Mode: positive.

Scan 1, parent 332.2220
50.929 1
70.065 4 C4H8N+
72.081 2 C4H10N+
84.081 7 C5H10N+
86.096 2 C5H12N+
108.946 2
123.044 11 C7H7O2+
145.101 2 C11H13+ (loss of C9H17NO3)
332.221 100 C20H30NO3+ precursor
Result: Composition C20H30NO3+; not identified further. Confidence 0.94. tR 199 s.

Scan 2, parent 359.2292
70.066 8 C4H8N+
72.081 15 C4H10N+
84.081 11 C5H10N+
86.096 51 C5H12N+
118.086 30 C5H12NO2+
129.102 11 C6H13N2O+
143.118 100 C7H15N2O+
171.113 59 C8H15N2O2+ (loss of C8H16N2O3)
189.123 53 C8H17N2O3+ (loss of C8H14N2O2)
242.150 14 C11H20N3O3+ (loss of C5H11NO2)
Result: Likely formula C16H30N4O5 ([M+H]+, ion C16H31N4O5+). Confidence 0.98. tR 150 s.

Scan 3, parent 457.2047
70.066 32 C4H8N+
72.081 35 C4H10N+
86.097 38 C5H12N+
110.072 10 C5H8N3+
201.056 9
261.085 33 C11H14N2NaO4+ (loss of C10H16N2O2)
323.093 12
358.137 60 C16H21N3NaO5+ (loss of C5H9NO)
422.161 10
457.204 100 C21H30N4NaO6+ precursor
Result: Likely formula C21H30N4O6 ([M+Na]+, ion C21H30N4NaO6+). Likely class: Polypeptides. Confidence 0.96. tR 144 s.

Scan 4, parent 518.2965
84.081 7 C5H10N+
86.097 24 C5H12N+
132.081 7 C9H10N+
144.080 5 C10H10N+
159.092 100 C10H11N2+
187.087 6 C11H11N2O+
246.124 5 C13H16N3O2+
301.153 22
318.182 12 C17H24N3O3+
369.193 5 C20H25N4O3+ (loss of C6H15NO3)
Result: Likely formula C26H39N5O6 ([M+H]+, ion C26H40N5O6+). Likely class: Polypeptides. Confidence 0.99. tR 215 s.

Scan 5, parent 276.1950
79.054 4 C6H7+ (loss of C11H19NO2)
81.070 4 C6H9+ (loss of C11H17NO2)
93.070 4 C7H9+ (loss of C10H17NO2)
101.059 4 C5H9O2+ (loss of C12H17N)
105.070 3 C8H9+ (loss of C9H17NO2)
107.085 4 C8H11+ (loss of C9H15NO2)
133.100 4 C10H13+ (loss of C7H13NO2)
145.101 3 C11H13+ (loss of C6H13NO2)
176.143 25 C12H18N+ (loss of C5H8O2)
276.195 100 C17H26NO2+ precursor
Result: Composition C17H26NO2+; not identified further. Confidence 0.90. tR 193 s.

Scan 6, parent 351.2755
58.065 6 C3H8N+
70.065 6
72.081 8 C4H10N+
84.081 22 C5H10N+
112.112 83 C7H14N+
129.138 64 C7H17N2+
206.118 42 C12H16NO2+ (loss of C7H19N3)
277.191 20 C16H25N2O2+ (loss of C3H10N2)
305.197 24
351.275 100 C19H35N4O2+ precursor
Result: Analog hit: FA 8:2;O amide of spermine | [M+H-H2O]+ | delta +27.9949 | +CO. That gives C19H35N4O2+. The scaffold is a hypothesis. tR 155 s.

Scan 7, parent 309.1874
81.070 17 C6H9+
83.086 11 C6H11+
93.070 10 C7H9+
95.085 15 C7H11+
111.026 100 C6H7S+ (loss of C12H22O2)
123.080 10 C8H11O+ (loss of C10H18OS)
203.089 13
239.110 36 C13H19O2S+ (loss of C5H10)
291.175 21
309.188 11 C18H29O2S+ precursor
Result: Level 4: C18H29O2S+. tR 379 s.

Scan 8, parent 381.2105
84.081 12 C5H10N+
86.097 8 C5H12N+
110.071 7 C5H8N3+
112.037 9 C3H7NNaO2+
120.081 7 C8H10N+
211.105 15 C8H16N2NaO3+ (loss of C8H14N2O2)
236.137 3
282.142 100 C11H21N3NaO4+ (loss of C5H9NO)
283.147 11
381.212 93 C16H30N4NaO5+ precursor
Result: Likely formula C16H30N4O5 ([M+Na]+, ion C16H30N4NaO5+). Confidence 0.98. tR 150 s.

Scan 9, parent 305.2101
67.055 23 C5H7+
81.070 42 C6H9+
93.070 28 C7H9+
95.086 38 C7H11+
107.086 26 C8H11+ (loss of C11H18O3)
109.101 30 C8H13+ (loss of C11H16O3)
119.085 36 C9H11+ (loss of C10H18O3)
121.101 27 C9H13+ (loss of C10H16O3)
287.200 42 C19H27O2+ (loss of H2O)
305.211 100 C19H29O3+ precursor
Result: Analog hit: FA 18:4;O | [M+H-H2O]+ | delta +30.0106 | +CH2O. Ion formula C19H29O3+. Treat the relationship as a lead only. tR 268 s.

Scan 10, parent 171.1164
55.055 23 C4H7+ (loss of C9H8)
72.045 19
83.085 20 C6H11+ (loss of C7H4)
89.071 29
97.101 15
129.070 13 C10H9+ (loss of C3H6)
143.085 27 C11H11+ (loss of C2H4)
148.977 16
156.093 32 C12H12+•
171.117 100 C13H15+ precursor
Result: Composition C13H15+; not identified further. Confidence 0.98. tR 258 s.

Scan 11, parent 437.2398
70.065 4 C4H8N+
84.081 6 C5H10N+
86.096 100 C5H12N+
120.081 30 C8H10N+
130.086 2
177.102 37 C10H13N2O+
205.098 20 C11H13N2O2+
215.139 11 C10H19N2O3+
233.149 12 C10H21N2O4+
318.181 4
Result: Likely formula C21H32N4O6 ([M+H]+, ion C21H33N4O6+). Confidence 0.95. tR 169 s.

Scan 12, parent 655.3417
70.065 7 C4H8N+
115.087 14 C5H11N2O+
336.189 7
358.137 56
411.201 25
457.204 75
510.269 25
556.274 64
557.274 6
655.342 100 C31H48N6NaO8+ precursor
Result: Likely formula C31H48N6O8 ([M+Na]+, ion C31H48N6NaO8+). Likely class: Polypeptides. Confidence 0.95. tR 185 s.

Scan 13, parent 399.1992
70.065 9 C4H8N+
84.081 4 C5H10N+
85.064 2 C5H9O+
86.097 4 C5H12N+
119.017 2
120.080 3 C8H10N+
163.927 2
381.189 10 C22H23F2N4+ (loss of H2O)
399.198 100 C22H25F2N4O+ precursor
Result: Level 4: C22H24F2N4O | [M+H]+. tR 198 s.

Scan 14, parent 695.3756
70.065 95 C4H8N+
72.081 13 C4H10N+
120.081 7 C8H10N+
136.075 23 C8H10NO+
207.113 13 C11H15N2O2+
217.134 100 C13H17N2O+
217.154 8 C10H21N2O3+
245.128 95 C14H17N2O2+
344.197 28 C19H26N3O3+
461.273 25
Result: Likely formula C36H50N6O8 ([M+H]+, ion C36H51N6O8+). Likely class: Polypeptides. Confidence 0.98. tR 215 s.
Structure candidates for C36H50N6O8 [M+H]+, most likely first: CC(NC(=O)C(N)Cc1ccc(O)cc1)C(=O)N1CCCC1C(=O)NC(Cc1ccccc1)C(=O)NC(C(=O)NC(C(=O)O)C(C)C)C(C)C (in silico) 0.23; none of these 0.77

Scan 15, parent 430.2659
72.081 50 C4H10N+
84.081 4 C5H10N+
86.096 32 C5H12N+
143.118 100 C7H15N2O+
171.113 97 C8H15N2O2+
189.123 19 C8H17N2O3+
197.128 12 C10H17N2O2+
242.150 73 C11H20N3O3+ (loss of C8H16N2O3)
313.221 13
341.219 4 C16H29N4O4+ (loss of C3H7NO2)
Result: Likely formula C19H35N5O6 ([M+H]+, ion C19H36N5O6+). Likely class: Carboxylic acids and derivatives. Confidence 0.97. tR 141 s.

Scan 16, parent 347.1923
60.045 48 C2H6NO+
72.081 39 C4H10N+
84.081 100 C5H10N+
86.096 29 C5H12N+
105.066 43 C3H9N2O2+
129.102 12 C6H13N2O+
130.086 77 C6H12NO2+
199.072 10 C8H11N2O4+ (loss of C6H16N2O2)
216.098 24 C8H14N3O4+ (loss of C6H13NO2)
287.195 41
Result: Likely formula C14H26N4O6 ([M+H]+, ion C14H27N4O6+). Confidence 0.95. tR 35 s.
Structure candidates for C14H26N4O6 [M+H]+, most likely first: Ser-Gln-Ile, CCC(C)C(NC(=O)C(CCC(N)=O)NC(=O)C(N)CO)C(=O)O 0.05; Ser-Gln-Leu, CC(C)CC(NC(=O)C(CCC(N)=O)NC(=O)C(N)CO)C(=O)O 0.05; none of these 0.90

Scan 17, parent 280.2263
67.055 7 C5H7+
81.070 11 C6H9+ (loss of C11H21NO2)
95.086 10 C7H11+ (loss of C10H19NO2)
109.101 5 C8H13+ (loss of C9H17NO2)
121.101 2 C9H13+ (loss of C8H17NO2)
167.094 6 C9H13NO2+•
178.122 2 C11H16NO+ (loss of C6H14O)
180.138 2 C11H18NO+ (loss of C6H12O)
218.190 2 C15H24N+ (loss of C2H6O2)
280.226 100 C17H30NO2+ precursor
Result: Best ion formula, uncertain: C17H30NO2+. Confidence 0.65. tR 239 s.

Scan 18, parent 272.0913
81.070 4
95.085 5
105.033 100 C7H5O+ (loss of C8H9NO3)
107.086 4
129.070 4 C10H9+ (loss of C5H5NO4)
145.102 5
159.116 4
240.065 42 C14H10NO3+ (loss of CH4O)
253.196 13
254.248 27
Result: Likely formula C15H13NO4 ([M+H]+, ion C15H14NO4+). Likely class: Benzene and substituted derivatives. Confidence 0.81. tR 313 s.
Structure candidates for C15H13NO4 [M+H]+, most likely first: methyl 3-benzamido-2-hydroxybenzoate, COC(=O)c1cccc(NC(=O)c2ccccc2)c1O 0.04; methyl 2-benzamido-5-hydroxybenzoate, COC(=O)c1cc(O)ccc1NC(=O)c1ccccc1 0.03; COC(=O)c1cc(NC(=O)c2ccccc2)ccc1O (in silico) 0.03; none of these 0.90

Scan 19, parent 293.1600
53.025 4
70.065 100 C4H8N+
81.871 5
84.081 6 C5H10N+
110.941 6
112.087 46 C5H10N3+ (loss of C9H11NO3)
272.807 6
276.134 7 C14H18N3O3+ (loss of NH3)
285.059 6
293.158 30 C14H21N4O3+ precursor
Result: Best ion formula, uncertain: C14H21N4O3+. Confidence 0.58. tR 53 s.

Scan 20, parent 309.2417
71.086 37 C5H11+
81.070 99 C6H9+
93.070 49 C7H9+
95.085 52 C7H11+
107.085 52 C8H11+
109.065 49 C7H9O+
109.101 51 C8H13+
135.117 40 C10H15+ (loss of C9H18O3)
277.216 100 C18H29O2+ (loss of CH4O)
291.196 38
Result: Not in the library, but it fragments like FA 18:3;O offset by +14.0157 = +CH2. Formula C19H32O3, [M+H]+. Probably one more CH2 (methylated form or homolog); the site is not known. Treat the relationship as a lead only. tR 277 s.

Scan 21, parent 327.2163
57.070 60 C4H9+
69.070 52 C5H9+
81.070 70 C6H9+
85.065 57 C5H9O+
107.085 56 C8H11+
111.080 52 C7H11O+
135.117 100 C10H15+ (loss of C8H16O5)
267.195 75 C16H27O3+ (loss of C2H4O2)
277.215 65
295.228 81
Result: Best ion formula, uncertain: C18H31O5+. Confidence 0.77. tR 289 s.

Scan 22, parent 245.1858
55.055 10 C4H7+ (loss of C8H18N2O3)
70.066 10 C4H8N+ (loss of C8H17NO3)
72.081 100 C4H10N+ (loss of C8H15NO3)
84.081 12 C5H10N+ (loss of C7H15NO3)
86.096 63 C5H12N+ (loss of C7H13NO3)
95.086 5
146.117 63 C7H16NO2+ (loss of C5H9NO)
186.148 5
209.128 16
245.187 5 C12H25N2O3+ precursor
Result: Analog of Valylproline (CC(C)C(N)C(=O)N1CCCC1C(=O)O); mass difference +30.0470, +C2H6. Formula C12H24N2O3, [M+H]+. The scaffold is a hypothesis. tR 163 s.

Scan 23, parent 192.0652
81.070 3
95.086 6
107.086 9
109.101 3
121.101 7
133.065 6 C9H9O+ (loss of CHNO2)
133.101 7
135.117 8
146.060 100 C9H8NO+ (loss of CH2O2)
146.974 3
Result: Likely formula C10H9NO3 ([M+H]+, ion C10H10NO3+). Confidence 0.94. tR 339 s.
Structure candidates for C10H9NO3 [M+H]+, most likely first: 5-hydroxyindole-3-acetic acid, O=C(O)Cc1c[nH]c2ccc(O)cc12 0.20; (2-oxo-2,3-dihydro-1H-indol-3-yl)acetic acid, O=C(O)CC1C(O)=Nc2ccccc21 0.12; none of these 0.68

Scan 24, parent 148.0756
84.081 15
91.054 33 C7H7+ (loss of C2H3NO)
93.070 6 C7H9+ (loss of C2HNO)
105.070 12 C8H9+ (loss of HNCO)
106.065 15 C7H8N+ (loss of C2H2O)
119.049 56 C8H7O+ (loss of CH3N)
119.085 12
120.052 12
130.029 14
148.075 100 C9H10NO+ precursor
Result: Composition C9H10NO+; not identified further. Confidence 1.00. tR 181 s.
Structure candidates for C9H9NO [M+H]+, most likely first: Indole-3-carbinol, OCc1c[nH]c2ccccc12 0.07; O=C1CCc2ccccc2N1 0.07; none of these 0.86

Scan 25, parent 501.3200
95.085 42 C7H11+
145.101 41 C11H13+
149.096 45
173.132 60 C13H17+
175.148 100 C13H19+
187.148 61 C14H19+
201.163 41 C15H21+
237.148 42
437.305 48 C29H41O3+ (loss of CH2O2 + H2O)
455.314 54
Result: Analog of ilexgeninA (CC1CCC2(C(=O)O)CCC3(C)C(=CCC4C5(C)CCC(O)C(C)(C(=O)O)C5CCC43C)C2C1(C)O); mass difference -2.0157, -H2. Ion C30H45O6+, neutral C30H44O6. The formula is firmer than the structure. tR 299 s.

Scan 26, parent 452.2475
70.065 9 C4H8N+
84.081 6 C5H10N+
86.097 4 C5H12N+
116.070 4 C5H10NO2+
120.081 4 C8H10N+
282.142 37
335.202 18
336.206 3
381.211 38 C16H30N4NaO5+ (loss of C3H5NO)
452.248 100 C19H35N5NaO6+ precursor
Result: Likely formula C19H35N5O6 ([M+Na]+, ion C19H35N5NaO6+). Confidence 0.93. tR 141 s.

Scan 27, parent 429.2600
81.070 12 C6H9+
93.070 6 C7H9+
95.086 10 C7H11+
107.086 6 C8H11+
119.086 5 C9H11+
133.101 10 C10H13+
135.117 10 C10H15+
145.101 5 C11H13+
161.133 6 C12H17+
429.259 100 C24H38NaO5+ precursor
Result: Best ion formula, uncertain: C24H38NaO5+. Confidence 0.53. tR 296 s.

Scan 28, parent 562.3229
70.065 51 C4H8N+
86.096 19 C5H12N+
110.071 4 C5H8N3+
120.081 24 C8H10N+
157.097 20 C7H13N2O2+
185.092 19 C8H13N2O3+
215.139 100 C10H19N2O3+
233.165 14 C14H21N2O+
261.160 4 C15H21N2O2+
302.170 22 C13H24N3O5+
Result: Likely formula C28H43N5O7 ([M+H]+, ion C28H44N5O7+). Likely class: Polypeptides. Confidence 0.99. tR 189 s.

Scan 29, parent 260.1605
83.061 43 C4H7N2+ (loss of C7H15NO4)
84.044 37 C4H6NO+ (loss of C7H16N2O3)
84.081 57 C5H10N+ (loss of C6H12N2O4)
86.096 100 C5H12N+ (loss of C6H10N2O4)
96.044 33 C5H6NO+ (loss of C6H16N2O3)
129.102 52 C6H13N2O+ (loss of C5H9NO3)
130.086 42 C6H12NO2+ (loss of C5H10N2O2)
147.113 59 C6H15N2O2+ (loss of C5H7NO2)
197.128 62 C10H17N2O2+ (loss of CH5NO2)
242.151 80 C11H20N3O3+ (loss of H2O)
Result: Likely formula C11H21N3O4 ([M+H]+, ion C11H22N3O4+). Likely class: Carboxylic acids and derivatives. Confidence 0.97. tR 31 s.

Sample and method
Organism: Mus musculus
Mass spectrometer: Q Exactive
Strain: C57BL/6N
Extract: methanol-water (1:1)
Treatment: BBS (control)
Material: stool
Time: post stress
Latitude and longitude as deposited: 42.06 N, 87.67 W
Sleep: ad libitum
Method: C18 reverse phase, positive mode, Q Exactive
Data set: ONR Primary - Stool
Repository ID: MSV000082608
